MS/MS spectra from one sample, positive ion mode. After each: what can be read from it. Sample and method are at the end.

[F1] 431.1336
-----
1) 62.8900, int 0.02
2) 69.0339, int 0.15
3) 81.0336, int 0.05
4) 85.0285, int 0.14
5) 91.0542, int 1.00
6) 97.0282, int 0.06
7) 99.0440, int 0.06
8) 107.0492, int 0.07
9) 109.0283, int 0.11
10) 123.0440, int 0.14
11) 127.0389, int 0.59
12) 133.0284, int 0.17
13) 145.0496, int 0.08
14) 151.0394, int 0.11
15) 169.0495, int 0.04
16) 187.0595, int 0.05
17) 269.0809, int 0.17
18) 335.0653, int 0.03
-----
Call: The ion is C22H23O9+. RT = 2.9 min.
Peak formulas, by exact mass: 69.0339 C4H5O+; 81.0336 C5H5O+; 85.0285 C4H5O2+; 91.0542 C7H7+; 97.0282 C5H5O2+; 99.0440 C5H7O2+; 107.0492 C7H7O+; 109.0283 C6H5O2+; 123.0440 C7H7O2+; 127.0389 C6H7O3+; 133.0284 C8H5O2+; 145.0496 C6H9O4+; 151.0394 C8H7O3+; 187.0595 C8H11O5+; 269.0809 C16H13O4+

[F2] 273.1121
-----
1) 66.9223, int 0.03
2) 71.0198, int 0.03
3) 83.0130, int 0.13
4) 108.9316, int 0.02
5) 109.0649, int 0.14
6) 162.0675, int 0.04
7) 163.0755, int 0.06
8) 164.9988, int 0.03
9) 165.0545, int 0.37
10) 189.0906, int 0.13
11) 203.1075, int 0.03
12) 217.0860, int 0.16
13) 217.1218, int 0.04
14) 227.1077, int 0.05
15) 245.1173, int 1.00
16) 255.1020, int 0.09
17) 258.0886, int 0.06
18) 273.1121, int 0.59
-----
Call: The ion is C16H17O4+. RT = 2.9 min.
Peak formulas, by exact mass: 83.0130 C4H3O2+; 109.0649 C7H9O+; 163.0755 C10H11O2+; 165.0545 C9H9O3+; 189.0906 C12H13O2+ (loss of C4H4O2); 217.0860 C13H13O3+ (loss of C3H4O); 217.1218 C14H17O2+ (loss of C2O2); 227.1077 C15H15O2+ (loss of CH2O2); 245.1173 C15H17O3+ (loss of CO); 255.1020 C16H15O3+ (loss of H2O); 273.1121 precursor

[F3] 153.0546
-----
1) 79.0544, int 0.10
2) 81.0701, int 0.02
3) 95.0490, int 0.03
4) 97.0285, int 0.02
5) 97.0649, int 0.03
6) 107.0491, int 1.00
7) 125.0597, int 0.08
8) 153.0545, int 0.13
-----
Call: The ion is C8H9O3+. RT = 2.9 min.
Peak formulas, by exact mass: 79.0544 C6H7+ (loss of C2H2O3); 107.0491 C7H7O+ (loss of CH2O2); 125.0597 C7H9O2+ (loss of CO); 153.0545 precursor

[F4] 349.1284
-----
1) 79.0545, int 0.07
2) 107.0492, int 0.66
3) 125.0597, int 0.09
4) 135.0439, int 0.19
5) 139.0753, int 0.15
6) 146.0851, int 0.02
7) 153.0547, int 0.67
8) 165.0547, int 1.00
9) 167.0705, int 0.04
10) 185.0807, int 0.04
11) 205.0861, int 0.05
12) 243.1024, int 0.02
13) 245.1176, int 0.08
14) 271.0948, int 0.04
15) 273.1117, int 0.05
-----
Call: The ion is C18H21O7+. RT = 2.9 min.
Peak formulas, by exact mass: 79.0545 C6H7+; 107.0492 C7H7O+; 125.0597 C7H9O2+; 135.0439 C8H7O2+; 139.0753 C8H11O2+; 153.0547 C8H9O3+; 165.0547 C9H9O3+; 185.0807 C9H13O4+; 205.0861 C12H13O3+; 245.1176 C15H17O3+; 273.1117 C16H17O4+ (loss of C2H4O3)

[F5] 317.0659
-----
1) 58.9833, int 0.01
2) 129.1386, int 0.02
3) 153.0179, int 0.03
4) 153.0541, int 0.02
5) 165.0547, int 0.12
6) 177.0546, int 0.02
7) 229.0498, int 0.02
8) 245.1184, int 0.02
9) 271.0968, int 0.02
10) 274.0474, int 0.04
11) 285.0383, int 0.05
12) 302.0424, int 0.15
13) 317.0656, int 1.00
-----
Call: The ion is C16H13O7+. RT = 2.9 min.
Peak formulas, by exact mass: 153.0179 C7H5O4+; 153.0541 C8H9O3+; 165.0547 C9H9O3+; 177.0546 C10H9O3+; 229.0498 C13H9O4+ (loss of C3H4O3); 274.0474 C14H10O6+•; 302.0424 C15H10O7+•; 317.0656 precursor

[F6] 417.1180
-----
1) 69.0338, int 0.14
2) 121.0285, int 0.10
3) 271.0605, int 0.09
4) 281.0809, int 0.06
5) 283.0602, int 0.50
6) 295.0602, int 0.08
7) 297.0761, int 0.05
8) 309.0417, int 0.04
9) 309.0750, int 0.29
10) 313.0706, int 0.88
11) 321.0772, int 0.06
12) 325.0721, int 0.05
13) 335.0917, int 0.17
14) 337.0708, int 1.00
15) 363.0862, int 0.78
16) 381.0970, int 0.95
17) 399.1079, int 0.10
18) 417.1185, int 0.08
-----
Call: The ion is C21H21O9+. Class: Flavonoids. RT = 3.0 min.
Peak formulas, by exact mass: 69.0338 C4H5O+; 121.0285 C7H5O2+; 271.0605 C15H11O5+; 281.0809 C17H13O4+; 283.0602 C16H11O5+; 295.0602 C17H11O5+; 297.0761 C17H13O5+; 309.0750 C18H13O5+; 313.0706 C17H13O6+; 335.0917 C20H15O5+ (loss of CH6O4); 337.0708 C19H13O6+ (loss of C2H8O3); 363.0862 C21H15O6+ (loss of 3 H2O); 381.0970 C21H17O7+ (loss of 2 H2O); 399.1079 C21H19O8+ (loss of H2O); 417.1185 precursor

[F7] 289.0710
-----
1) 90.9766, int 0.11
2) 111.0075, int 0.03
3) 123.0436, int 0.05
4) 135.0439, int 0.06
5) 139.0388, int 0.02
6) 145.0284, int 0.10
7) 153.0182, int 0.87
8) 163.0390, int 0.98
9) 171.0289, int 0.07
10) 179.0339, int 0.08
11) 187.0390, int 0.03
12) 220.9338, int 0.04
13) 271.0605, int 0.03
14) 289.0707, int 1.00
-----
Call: Eriodictyol, C15H12O6, [M+H]+, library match (level 2). SMILES O=C1CC(c2ccc(O)c(O)c2)Oc2cc(O)cc(O)c21 Could also be O=C1c2cc(O)cc(O)c2OCC1c1ccc(O)c(O)c1. Belongs to Flavonoids. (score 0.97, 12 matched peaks). RT = 3.2 min.
Peak formulas, by exact mass: 111.0075 C5H3O3+; 123.0436 C7H7O2+; 135.0439 C8H7O2+; 139.0388 C7H7O3+; 145.0284 C9H5O2+; 153.0182 C7H5O4+; 163.0390 C9H7O3+; 171.0289 C7H7O5+; 179.0339 C9H7O4+; 187.0390 C11H7O3+; 271.0605 C15H11O5+ (loss of H2O); 289.0707 precursor

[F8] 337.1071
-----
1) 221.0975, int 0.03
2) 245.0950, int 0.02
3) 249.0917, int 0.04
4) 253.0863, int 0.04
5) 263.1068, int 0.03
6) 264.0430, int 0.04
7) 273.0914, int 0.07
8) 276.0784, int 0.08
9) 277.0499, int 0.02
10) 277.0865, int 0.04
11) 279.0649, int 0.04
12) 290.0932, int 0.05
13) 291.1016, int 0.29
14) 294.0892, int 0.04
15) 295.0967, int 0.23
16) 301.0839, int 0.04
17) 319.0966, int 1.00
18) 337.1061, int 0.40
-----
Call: Level 2: 3-hydroxy-8-methoxy-3-methyl-2,4-dihydrobenzo[a]anthracene-1,7,12-trione | C20H16O5 | [M+H]+ | COc1cccc2c1C(=O)c1ccc3c(c1C2=O)C(=O)CC(C)(O)C3. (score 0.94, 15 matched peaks). RT = 3.2 min.
Peak formulas, by exact mass: 249.0917 C17H13O2+ (loss of C3H4O3); 253.0863 C16H13O3+ (loss of C4H4O2); 263.1068 C18H15O2+ (loss of C2H2O3); 273.0914 C19H13O2+ (loss of CH2O2 + H2O); 277.0499 C17H9O4+ (loss of C3H8O); 277.0865 C18H13O3+ (loss of C2H4O2); 279.0649 C17H11O4+ (loss of C3H6O); 291.1016 C19H15O3+ (loss of CH2O2); 295.0967 C18H15O4+ (loss of C2H2O); 319.0966 C20H15O4+ (loss of H2O); 337.1061 precursor

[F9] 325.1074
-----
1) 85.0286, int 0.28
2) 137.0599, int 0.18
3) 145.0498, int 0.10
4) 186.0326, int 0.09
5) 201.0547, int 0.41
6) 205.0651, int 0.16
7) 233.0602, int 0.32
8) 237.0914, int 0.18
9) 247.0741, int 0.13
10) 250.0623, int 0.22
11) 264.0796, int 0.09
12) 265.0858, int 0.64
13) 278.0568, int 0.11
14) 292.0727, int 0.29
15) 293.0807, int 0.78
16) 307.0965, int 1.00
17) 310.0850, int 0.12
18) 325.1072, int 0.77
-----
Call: The ion is C19H17O5+. RT = 3.2 min.
Peak formulas, by exact mass: 85.0286 C4H5O2+; 137.0599 C8H9O2+; 145.0498 C6H9O4+; 201.0547 C12H9O3+; 205.0651 C15H9O+; 233.0602 C16H9O2+ (loss of C3H8O3); 237.0914 C16H13O2+ (loss of C3H4O3); 250.0623 C16H10O3+•; 265.0858 C17H13O3+ (loss of C2H4O2); 278.0568 C17H10O4+•; 292.0727 C18H12O4+•; 293.0807 C18H13O4+ (loss of CH4O); 307.0965 C19H15O4+ (loss of H2O); 325.1072 precursor

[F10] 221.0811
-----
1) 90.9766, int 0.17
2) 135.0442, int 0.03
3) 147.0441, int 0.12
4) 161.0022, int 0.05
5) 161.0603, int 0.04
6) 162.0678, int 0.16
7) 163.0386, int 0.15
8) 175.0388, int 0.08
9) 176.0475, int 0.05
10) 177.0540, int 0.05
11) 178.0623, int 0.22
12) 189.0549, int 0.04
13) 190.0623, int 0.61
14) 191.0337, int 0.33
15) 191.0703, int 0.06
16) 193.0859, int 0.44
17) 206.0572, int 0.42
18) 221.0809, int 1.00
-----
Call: Level 2: 3,4,5-Trimethoxycinnamic acid | C12H14O5 | [M+H-H2O]+ | COc1cc(C=CC(=O)O)cc(OC)c1OC. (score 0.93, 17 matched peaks). RT = 3.2 min.
Peak formulas, by exact mass: 135.0442 C8H7O2+ (loss of C4H6O2); 147.0441 C9H7O2+ coumaroyl acylium; 161.0603 C10H9O2+ (loss of C2H4O2); 162.0678 C10H10O2+•; 163.0386 C9H7O3+ caffeoyl acylium; 175.0388 C10H7O3+ (loss of C2H6O); 177.0540 C10H9O3+ feruloyl acylium; 178.0623 C10H10O3+•; 189.0549 C11H9O3+ (loss of CH4O); 190.0623 C11H10O3+•; 191.0337 C10H7O4+ (loss of C2H6); 191.0703 C11H11O3+ (loss of CH2O); 193.0859 C11H13O3+ (loss of CO); 206.0572 C11H10O4+•; 221.0809 precursor

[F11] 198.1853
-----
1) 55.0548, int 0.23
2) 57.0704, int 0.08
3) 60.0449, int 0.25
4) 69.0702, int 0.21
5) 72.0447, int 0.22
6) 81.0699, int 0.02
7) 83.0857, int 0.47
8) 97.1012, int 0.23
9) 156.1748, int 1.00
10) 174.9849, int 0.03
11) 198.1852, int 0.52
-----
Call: Level 3: related to the [M+H-H2O]+ ion of N-(10-hydroxy-10-methylundecyl)acetamide, CC(=O)NCCCCCCCCCC(C)(C)O, with -C2H4 (-28.0313 Da). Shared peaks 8, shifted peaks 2. That gives C12H24NO+. The scaffold is a hypothesis. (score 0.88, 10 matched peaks). RT = 3.3 min.
Peak formulas, by exact mass: 55.0548 C4H7+; 57.0704 C4H9+; 60.0449 C2H6NO+; 69.0702 C5H9+; 72.0447 C3H6NO+; 83.0857 C6H11+; 97.1012 C7H13+; 156.1748 C10H22N+ (loss of C2H2O); 198.1852 precursor

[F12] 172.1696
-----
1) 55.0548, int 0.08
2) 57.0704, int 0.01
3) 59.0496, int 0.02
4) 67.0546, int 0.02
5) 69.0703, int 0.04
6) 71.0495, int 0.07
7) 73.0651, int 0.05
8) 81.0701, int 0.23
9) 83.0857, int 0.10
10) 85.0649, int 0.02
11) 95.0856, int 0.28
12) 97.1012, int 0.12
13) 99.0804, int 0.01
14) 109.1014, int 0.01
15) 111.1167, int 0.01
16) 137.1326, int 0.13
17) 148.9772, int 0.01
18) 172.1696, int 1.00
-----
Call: The ion is C10H22NO+. RT = 3.4 min.
Peak formulas, by exact mass: 55.0548 C4H7+; 59.0496 C3H7O+; 67.0546 C5H7+; 69.0703 C5H9+; 71.0495 C4H7O+; 73.0651 C4H9O+ (loss of C6H13N); 81.0701 C6H9+ (loss of C4H13NO); 83.0857 C6H11+ (loss of C4H11NO); 85.0649 C5H9O+ (loss of C5H13N); 95.0856 C7H11+ (loss of C3H11NO); 97.1012 C7H13+ (loss of C3H9NO); 137.1326 C10H17+ (loss of H2O + NH3); 172.1696 precursor

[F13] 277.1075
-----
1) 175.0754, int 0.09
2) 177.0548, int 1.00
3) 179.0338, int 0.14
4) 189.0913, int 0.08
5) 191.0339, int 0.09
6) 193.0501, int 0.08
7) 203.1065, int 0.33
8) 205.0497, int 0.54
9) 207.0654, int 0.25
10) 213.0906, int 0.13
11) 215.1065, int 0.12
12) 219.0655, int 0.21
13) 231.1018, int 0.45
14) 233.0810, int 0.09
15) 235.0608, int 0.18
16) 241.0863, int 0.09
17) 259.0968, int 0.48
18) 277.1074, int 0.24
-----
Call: Likely formula C15H16O5 ([M+H]+, ion C15H17O5+). Class: Isocoumarins and derivatives. RT = 3.9 min.
Peak formulas, by exact mass: 175.0754 C11H11O2+; 177.0548 C10H9O3+; 179.0338 C9H7O4+ (loss of C6H10O); 189.0913 C12H13O2+ (loss of C3H4O3); 191.0339 C10H7O4+ (loss of C5H10O); 193.0501 C10H9O4+ (loss of C5H8O); 203.1065 C13H15O2+ (loss of C2H2O3); 205.0497 C11H9O4+ (loss of C4H8O); 207.0654 C11H11O4+ (loss of C4H6O); 213.0906 C14H13O2+ (loss of CH2O2 + H2O); 215.1065 C14H15O2+ (loss of CH2O3); 219.0655 C12H11O4+ (loss of C3H6O); 231.1018 C14H15O3+ (loss of CH2O2); 233.0810 C13H13O4+ (loss of C2H4O); 235.0608 C12H11O5+ (loss of C3H6); 241.0863 C15H13O3+ (loss of 2 H2O); 259.0968 C15H15O4+ (loss of H2O); 277.1074 precursor

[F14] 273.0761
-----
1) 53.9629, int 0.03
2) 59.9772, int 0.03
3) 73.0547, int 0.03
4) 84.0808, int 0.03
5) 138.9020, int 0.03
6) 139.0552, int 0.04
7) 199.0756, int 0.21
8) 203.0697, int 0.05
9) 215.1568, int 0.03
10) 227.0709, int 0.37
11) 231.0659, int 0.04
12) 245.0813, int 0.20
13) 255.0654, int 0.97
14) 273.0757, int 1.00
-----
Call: Likely formula C15H12O5 ([M+H]+, ion C15H13O5+). RT = 4.0 min.
Peak formulas, by exact mass: 199.0756 C13H11O2+ (loss of C2H2O3); 203.0697 C12H11O3+ (loss of C3H2O2); 227.0709 C14H11O3+ (loss of CH2O2); 231.0659 C13H11O4+ (loss of C2H2O); 245.0813 C14H13O4+ (loss of CO); 255.0654 C15H11O4+ (loss of H2O); 273.0757 precursor
Ranked candidates for C15H12O5 [M+H]+: 0.09 Toralactone, COc1cc(O)c2c(O)c3c(=O)oc(C)cc3cc2c1; 0.04 CC1=Cc2cc3c(c(O)c2C(C)O1)C(=O)C=C(O)C3=O; 0.03 alternariol monomethyl ether, COc1cc(O)c2c(=O)oc3cc(O)cc(C)c3c2c1; 0.84 not listed

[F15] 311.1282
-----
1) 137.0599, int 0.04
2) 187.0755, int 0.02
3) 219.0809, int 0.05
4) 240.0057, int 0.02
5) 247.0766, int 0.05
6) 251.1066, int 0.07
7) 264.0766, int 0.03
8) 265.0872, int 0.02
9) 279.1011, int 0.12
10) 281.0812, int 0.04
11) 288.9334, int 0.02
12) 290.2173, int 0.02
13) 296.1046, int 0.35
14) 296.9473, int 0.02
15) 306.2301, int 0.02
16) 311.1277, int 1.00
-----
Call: The ion is C19H19O4+. RT = 4.0 min.
Peak formulas, by exact mass: 137.0599 C8H9O2+; 187.0755 C12H11O2+; 219.0809 C16H11O+ (loss of C3H8O3); 251.1066 C17H15O2+ (loss of C2H4O2); 279.1011 C18H15O3+ (loss of CH4O); 281.0812 C17H13O4+ (loss of C2H6); 296.1046 C18H16O4+•; 311.1277 precursor

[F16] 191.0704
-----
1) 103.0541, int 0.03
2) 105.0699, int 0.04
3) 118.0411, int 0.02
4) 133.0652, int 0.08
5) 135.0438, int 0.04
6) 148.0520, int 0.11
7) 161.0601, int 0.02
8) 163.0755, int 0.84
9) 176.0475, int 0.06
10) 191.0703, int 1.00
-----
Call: The ion is C11H11O3+. Class: Cinnamic acids and derivatives. May be an in-source fragment. RT = 4.0 min.
Peak formulas, by exact mass: 105.0699 C8H9+ (loss of C3H2O3); 133.0652 C9H9O+ (loss of C2H2O2); 135.0438 C8H7O2+ (loss of C3H4O); 148.0520 C9H8O2+•; 163.0755 C10H11O2+ (loss of CO); 191.0703 precursor

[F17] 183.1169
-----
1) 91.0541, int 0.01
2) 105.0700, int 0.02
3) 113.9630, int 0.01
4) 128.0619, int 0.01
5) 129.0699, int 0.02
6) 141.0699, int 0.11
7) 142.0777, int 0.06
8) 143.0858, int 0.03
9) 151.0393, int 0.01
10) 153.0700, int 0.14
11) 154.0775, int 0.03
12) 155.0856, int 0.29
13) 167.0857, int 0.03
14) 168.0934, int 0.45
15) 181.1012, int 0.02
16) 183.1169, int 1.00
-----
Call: The ion is C14H15+. RT = 4.1 min.
Peak formulas, by exact mass: 129.0699 C10H9+ (loss of C4H6); 141.0699 C11H9+ (loss of C3H6); 142.0777 C11H10+•; 143.0858 C11H11+ (loss of C3H4); 153.0700 C12H9+ (loss of C2H6); 155.0856 C12H11+ (loss of C2H4); 167.0857 C13H11+ (loss of CH4); 168.0934 C13H12+•; 183.1169 precursor

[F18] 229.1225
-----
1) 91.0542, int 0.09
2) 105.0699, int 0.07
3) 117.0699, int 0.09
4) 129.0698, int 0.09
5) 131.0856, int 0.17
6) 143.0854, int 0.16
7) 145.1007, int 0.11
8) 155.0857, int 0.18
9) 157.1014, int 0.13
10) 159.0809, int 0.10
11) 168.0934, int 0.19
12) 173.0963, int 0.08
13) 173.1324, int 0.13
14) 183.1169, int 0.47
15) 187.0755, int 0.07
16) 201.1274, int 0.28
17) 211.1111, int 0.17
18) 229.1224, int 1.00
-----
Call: The ion is C15H17O2+. RT = 4.1 min.
Peak formulas, by exact mass: 91.0542 C7H7+; 105.0699 C8H9+; 117.0699 C9H9+; 129.0698 C10H9+; 131.0856 C10H11+ (loss of C5H6O2); 143.0854 C11H11+ (loss of C4H6O2); 145.1007 C11H13+ (loss of C4H4O2); 155.0857 C12H11+ (loss of C3H6O2); 157.1014 C12H13+ (loss of C3H4O2); 159.0809 C11H11O+ (loss of C4H6O); 168.0934 C13H12+•; 173.0963 C12H13O+ (loss of C3H4O); 173.1324 C13H17+ (loss of C2O2); 183.1169 C14H15+ (loss of CH2O2); 187.0755 C12H11O2+ (loss of C3H6); 201.1274 C14H17O+ (loss of CO); 211.1111 C15H15O+ (loss of H2O); 229.1224 precursor

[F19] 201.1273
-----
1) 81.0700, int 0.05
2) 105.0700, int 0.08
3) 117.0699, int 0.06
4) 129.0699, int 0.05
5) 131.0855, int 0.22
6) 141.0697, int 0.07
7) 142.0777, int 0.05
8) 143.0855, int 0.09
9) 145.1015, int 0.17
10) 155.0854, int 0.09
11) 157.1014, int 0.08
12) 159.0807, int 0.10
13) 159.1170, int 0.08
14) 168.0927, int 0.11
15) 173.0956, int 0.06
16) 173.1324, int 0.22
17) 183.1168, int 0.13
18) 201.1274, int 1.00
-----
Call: The ion is C14H17O+. RT = 4.1 min.
Peak formulas, by exact mass: 81.0700 C6H9+; 105.0700 C8H9+ (loss of C6H8O); 117.0699 C9H9+ (loss of C5H8O); 129.0699 C10H9+ (loss of C4H8O); 131.0855 C10H11+ (loss of C4H6O); 141.0697 C11H9+ (loss of C3H8O); 142.0777 C11H10+•; 143.0855 C11H11+ (loss of C3H6O); 145.1015 C11H13+ (loss of C3H4O); 155.0854 C12H11+ (loss of C2H6O); 157.1014 C12H13+ (loss of C2H4O); 159.0807 C11H11O+ (loss of C3H6); 159.1170 C12H15+ (loss of C2H2O); 168.0927 C13H12+•; 173.0956 C12H13O+ (loss of C2H4); 173.1324 C13H17+ (loss of CO); 183.1168 C14H15+ (loss of H2O); 201.1274 precursor

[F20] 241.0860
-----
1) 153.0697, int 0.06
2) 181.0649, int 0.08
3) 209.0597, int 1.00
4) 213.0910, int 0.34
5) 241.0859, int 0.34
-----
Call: The ion is C15H13O3+. RT = 4.2 min.
Peak formulas, by exact mass: 153.0697 C12H9+ (loss of C3H4O3); 181.0649 C13H9O+ (loss of C2H4O2); 209.0597 C14H9O2+ (loss of CH4O); 213.0910 C14H13O2+ (loss of CO); 241.0859 precursor

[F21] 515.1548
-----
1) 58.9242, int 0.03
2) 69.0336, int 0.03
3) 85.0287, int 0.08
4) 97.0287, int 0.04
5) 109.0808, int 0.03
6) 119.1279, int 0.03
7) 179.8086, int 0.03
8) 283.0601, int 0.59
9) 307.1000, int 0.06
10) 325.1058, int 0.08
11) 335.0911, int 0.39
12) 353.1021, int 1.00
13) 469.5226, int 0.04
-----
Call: The ion is C26H27O11+. RT = 4.2 min.
Peak formulas, by exact mass: 85.0287 C4H5O2+; 283.0601 C16H11O5+; 335.0911 C20H15O5+; 353.1021 C20H17O6+

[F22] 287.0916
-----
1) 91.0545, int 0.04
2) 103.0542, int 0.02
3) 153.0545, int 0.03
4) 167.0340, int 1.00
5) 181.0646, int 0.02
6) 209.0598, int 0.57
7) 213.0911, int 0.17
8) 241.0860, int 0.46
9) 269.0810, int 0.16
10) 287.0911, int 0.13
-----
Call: Likely formula C16H14O5 ([M+H]+, ion C16H15O5+). Class: Flavonoids. RT = 4.2 min.
Peak formulas, by exact mass: 91.0545 C7H7+; 167.0340 C8H7O4+; 209.0598 C14H9O2+ (loss of C2H6O3); 213.0911 C14H13O2+ (loss of C2H2O3); 241.0860 C15H13O3+ (loss of CH2O2); 269.0810 C16H13O4+ (loss of H2O); 287.0911 precursor

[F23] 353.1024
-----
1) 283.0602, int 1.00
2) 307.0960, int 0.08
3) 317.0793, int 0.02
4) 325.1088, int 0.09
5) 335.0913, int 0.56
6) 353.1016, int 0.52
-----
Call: The ion is C20H17O6+. RT = 4.2 min.
Peak formulas, by exact mass: 283.0602 C16H11O5+ (loss of C4H6O); 307.0960 C19H15O4+ (loss of CH2O2); 335.0913 C20H15O5+ (loss of H2O); 353.1016 precursor

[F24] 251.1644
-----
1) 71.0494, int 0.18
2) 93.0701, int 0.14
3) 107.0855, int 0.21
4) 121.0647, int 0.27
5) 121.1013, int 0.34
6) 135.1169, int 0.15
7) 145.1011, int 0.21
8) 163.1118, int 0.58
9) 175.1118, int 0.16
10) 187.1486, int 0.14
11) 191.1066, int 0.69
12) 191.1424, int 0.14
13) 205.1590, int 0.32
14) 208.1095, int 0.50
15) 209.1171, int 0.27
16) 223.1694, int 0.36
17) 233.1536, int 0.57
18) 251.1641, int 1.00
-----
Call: The ion is C15H23O3+. Class: Prenol lipids. RT = 4.2 min.
Peak formulas, by exact mass: 71.0494 C4H7O+; 93.0701 C7H9+; 107.0855 C8H11+; 121.0647 C8H9O+; 121.1013 C9H13+; 135.1169 C10H15+; 145.1011 C11H13+; 163.1118 C11H15O+ (loss of C4H8O2); 175.1118 C12H15O+ (loss of C3H8O2); 187.1486 C14H19+ (loss of CH2O2 + H2O); 191.1066 C12H15O2+ (loss of C3H8O); 191.1424 C13H19O+ (loss of C2H4O2); 205.1590 C14H21O+ (loss of CH2O2); 208.1095 C12H16O3+•; 209.1171 C12H17O3+ (loss of C3H6); 223.1694 C14H23O2+ (loss of CO); 233.1536 C15H21O2+ (loss of H2O); 251.1641 precursor

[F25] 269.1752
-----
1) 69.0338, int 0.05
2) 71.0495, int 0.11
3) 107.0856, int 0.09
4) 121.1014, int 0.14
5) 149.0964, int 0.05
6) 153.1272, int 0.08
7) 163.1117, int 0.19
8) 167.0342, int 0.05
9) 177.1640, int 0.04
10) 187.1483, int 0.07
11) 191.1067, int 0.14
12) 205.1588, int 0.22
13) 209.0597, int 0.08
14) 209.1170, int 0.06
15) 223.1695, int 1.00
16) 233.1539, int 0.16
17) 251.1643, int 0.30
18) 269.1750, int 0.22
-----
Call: Likely formula C15H24O4 ([M+H]+, ion C15H25O4+). Class: Prenol lipids. RT = 4.2 min.
Peak formulas, by exact mass: 69.0338 C4H5O+; 71.0495 C4H7O+; 107.0856 C8H11+; 121.1014 C9H13+; 149.0964 C10H13O+; 153.1272 C10H17O+; 163.1117 C11H15O+; 177.1640 C13H21+ (loss of C2H4O4); 187.1483 C14H19+ (loss of CH6O4); 191.1067 C12H15O2+ (loss of C3H10O2); 205.1588 C14H21O+ (loss of CH2O2 + H2O); 209.1170 C12H17O3+ (loss of C3H8O); 223.1695 C14H23O2+ (loss of CH2O2); 233.1539 C15H21O2+ (loss of 2 H2O); 251.1643 C15H23O3+ (loss of H2O); 269.1750 precursor
Ranked candidates for C15H24O4 [M+H]+: 0.30 CC(C)C(=O)C1(C(C)CC(=O)O)CCC(C)C(=O)C1; 0.06 Calamusin D, CC1CC(=O)C(O)(C(C)C)C12CCC(C)(O)C(=O)C2; 0.04 CC(C)C1C(=O)C2C(C)C1(CC(=O)O)CCC2(C)O; 0.60 not listed

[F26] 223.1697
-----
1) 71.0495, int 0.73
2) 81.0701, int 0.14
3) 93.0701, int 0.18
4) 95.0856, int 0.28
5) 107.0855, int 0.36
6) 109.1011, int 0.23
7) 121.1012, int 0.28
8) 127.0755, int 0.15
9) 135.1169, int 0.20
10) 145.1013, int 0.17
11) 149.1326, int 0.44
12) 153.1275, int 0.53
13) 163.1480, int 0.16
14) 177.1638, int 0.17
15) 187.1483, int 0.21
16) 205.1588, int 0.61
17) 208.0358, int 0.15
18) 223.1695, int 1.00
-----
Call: The ion is C14H23O2+. RT = 4.2 min.
Peak formulas, by exact mass: 71.0495 C4H7O+; 81.0701 C6H9+; 93.0701 C7H9+; 95.0856 C7H11+; 107.0855 C8H11+; 109.1011 C8H13+; 121.1012 C9H13+; 127.0755 C7H11O2+ (loss of C7H12); 135.1169 C10H15+ (loss of C4H8O2); 145.1013 C11H13+ (loss of C3H10O2); 149.1326 C11H17+ (loss of C3H6O2); 153.1275 C10H17O+ (loss of C4H6O); 163.1480 C12H19+ (loss of C2H4O2); 177.1638 C13H21+ (loss of CH2O2); 187.1483 C14H19+ (loss of 2 H2O); 205.1588 C14H21O+ (loss of H2O); 223.1695 precursor

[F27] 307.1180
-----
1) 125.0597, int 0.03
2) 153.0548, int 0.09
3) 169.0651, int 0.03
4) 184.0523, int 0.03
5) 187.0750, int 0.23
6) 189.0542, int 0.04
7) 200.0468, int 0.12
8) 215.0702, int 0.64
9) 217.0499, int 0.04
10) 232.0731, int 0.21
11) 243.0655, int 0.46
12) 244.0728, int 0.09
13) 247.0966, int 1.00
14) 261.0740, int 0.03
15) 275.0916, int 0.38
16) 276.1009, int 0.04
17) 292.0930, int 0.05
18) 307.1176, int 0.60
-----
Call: Likely formula C16H18O6 ([M+H]+, ion C16H19O6+). RT = 4.3 min.
Peak formulas, by exact mass: 153.0548 C8H9O3+; 187.0750 C12H11O2+; 200.0468 C12H8O3+•; 215.0702 C13H11O3+ (loss of C3H8O3); 232.0731 C13H12O4+•; 243.0655 C14H11O4+ (loss of C2H8O2); 247.0966 C14H15O4+ (loss of C2H4O2); 275.0916 C15H15O5+ (loss of CH4O); 307.1176 precursor
Ranked candidates for C16H18O6 [M+H]+: 0.29 COc1cc(-c2cc(OC)c(O)c(OC)c2)cc(OC)c1O; 0.11 COc1cc(-c2cc(O)c(OC)c(OC)c2)cc(O)c1OC; 0.07 4-(4-hydroxy-2,5-dimethoxyphenyl)-2,5-dimethoxyphenol, COc1cc(-c2cc(OC)c(O)cc2OC)c(OC)cc1O; 0.53 not listed

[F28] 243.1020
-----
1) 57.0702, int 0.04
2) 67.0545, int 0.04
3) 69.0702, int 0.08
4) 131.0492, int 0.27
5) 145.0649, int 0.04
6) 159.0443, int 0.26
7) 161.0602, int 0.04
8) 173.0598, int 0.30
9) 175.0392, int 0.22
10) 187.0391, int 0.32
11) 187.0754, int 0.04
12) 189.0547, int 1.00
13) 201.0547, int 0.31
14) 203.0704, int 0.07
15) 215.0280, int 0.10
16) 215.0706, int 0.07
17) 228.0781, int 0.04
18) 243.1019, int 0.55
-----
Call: The ion is C15H15O3+. Class: Coumarins and derivatives. RT = 4.3 min.
Peak formulas, by exact mass: 57.0702 C4H9+; 69.0702 C5H9+; 131.0492 C9H7O+; 159.0443 C10H7O2+ (loss of C5H8O); 161.0602 C10H9O2+ (loss of C5H6O); 173.0598 C11H9O2+ (loss of C4H6O); 175.0392 C10H7O3+ (loss of C5H8); 187.0391 C11H7O3+ (loss of C4H8); 189.0547 C11H9O3+ (loss of C4H6); 201.0547 C12H9O3+ (loss of C3H6); 203.0704 C12H11O3+ (loss of C3H4); 215.0706 C13H11O3+ (loss of C2H4); 243.1019 precursor

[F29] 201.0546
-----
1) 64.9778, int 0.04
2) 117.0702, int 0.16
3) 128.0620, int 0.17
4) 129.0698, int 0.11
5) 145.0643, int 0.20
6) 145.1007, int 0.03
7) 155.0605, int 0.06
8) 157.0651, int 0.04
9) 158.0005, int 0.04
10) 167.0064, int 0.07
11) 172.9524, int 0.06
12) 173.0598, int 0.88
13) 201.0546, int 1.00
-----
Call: The ion is C12H9O3+. RT = 4.4 min.
Peak formulas, by exact mass: 117.0702 C9H9+ (loss of C3O3); 128.0620 C10H8+•; 129.0698 C10H9+ (loss of C2O3); 145.0643 C10H9O+ (loss of C2O2); 157.0651 C11H9O+ (loss of CO2); 173.0598 C11H9O2+ (loss of CO); 201.0546 precursor

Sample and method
Instrument: Q Exactive
Run type: standard
Method: ddMS2 collision energy 10 eV with in-source fragmentation
Material: NIH natural products library pooled plates 8, 10, 18, 20, 28
Dataset: IIN - Benchmarking dataset - NIH Natural Products - Dilutions and in-source fragmentation experiments
